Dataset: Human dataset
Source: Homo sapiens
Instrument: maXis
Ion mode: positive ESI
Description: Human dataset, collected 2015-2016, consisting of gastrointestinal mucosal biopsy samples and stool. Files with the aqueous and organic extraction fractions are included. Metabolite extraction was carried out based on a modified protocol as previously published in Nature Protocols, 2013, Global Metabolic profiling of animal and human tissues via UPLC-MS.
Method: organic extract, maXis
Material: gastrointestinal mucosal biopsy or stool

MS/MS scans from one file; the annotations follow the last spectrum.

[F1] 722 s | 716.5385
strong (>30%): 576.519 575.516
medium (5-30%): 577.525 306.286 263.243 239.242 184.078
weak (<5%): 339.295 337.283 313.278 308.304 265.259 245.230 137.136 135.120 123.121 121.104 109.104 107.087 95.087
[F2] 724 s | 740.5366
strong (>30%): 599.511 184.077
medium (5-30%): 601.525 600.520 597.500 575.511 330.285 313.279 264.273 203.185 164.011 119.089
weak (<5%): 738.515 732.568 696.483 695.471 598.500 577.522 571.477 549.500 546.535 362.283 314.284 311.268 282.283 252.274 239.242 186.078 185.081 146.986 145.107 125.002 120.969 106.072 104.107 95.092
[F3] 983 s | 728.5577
strong (>30%): 339.288 [C21H39O3+] 338.279 [C17H41NO3P+] 337.272 [C21H37O3+] 184.073
medium (5-30%): 726.526 682.486 656.142 587.535 [C39H71O3+] 540.977 392.292 390.271 364.249 [C21H34NO4+] 363.285 363.170 [C20H28O4P+] 361.275 [C23H37O3+] 340.292 337.149 309.320 308.299 307.301 [C21H39O+] 306.274 278.972 266.282 [C18H36N+] 202.023 186.159 179.150 164.008 163.148 [C12H19+] 158.965 135.153 135.114 127.099 120.967 112.121 109.106 95.083
[F4] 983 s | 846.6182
strong (>30%): 662.615 [C39H85NO4P+] 661.611 [C43H81O4+]
medium (5-30%): 663.689 663.618 662.689 660.589 [C42H78NO4+] 605.549 [C39H73O4+] 478.966 398.367 352.282 [C21H38NO3+] 339.286 265.250 [C18H33O+] 247.240 [C18H31+] 184.073 153.124 135.116 [C10H15+] 123.112 121.103 111.119 109.102 [C8H13+] 95.086 [C7H11+]
weak (<5%): 759.558 [C42H80O9P+ (loss of C4H9NO)] 686.767 661.500 659.589 546.660 493.186 477.327 338.179 331.899 328.965 300.287 [C18H38NO2+] 249.926 212.827 186.078 175.151
[F5] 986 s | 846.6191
strong (>30%): 662.615 [C39H85NO4P+] 661.608
medium (5-30%): 663.621 660.590 [C42H78NO4+] 659.592 605.549 [C39H73O4+] 397.366 [C25H49O3+] 353.289 352.288 339.291 [C21H39O3+] 332.994 323.327 184.074 135.118 121.102 [C9H13+] 95.085 [C7H11+]
weak (<5%): 844.561 647.116 623.404 613.690 577.516 [C37H69O4+] 561.515 504.335 478.332 465.352 324.333 265.254 [C18H33O+] 264.274 247.251 223.201 204.088 195.227 181.028 139.145 137.138 134.065

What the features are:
F1 (716.5385): Not annotated.
F2 (740.5366): Unknown.
F3 (728.5577): The ion is C41H79NO7P+. Likely class: Glycerophospholipids. Confidence 1.00.
F4 (846.6182): [M+H]+ of PS 40:1, C46H88NO10P (rule-based lipid annotation).
F5 (846.6191): [M+H]+ of PS 40:1, C46H88NO10P (rule-based lipid annotation).
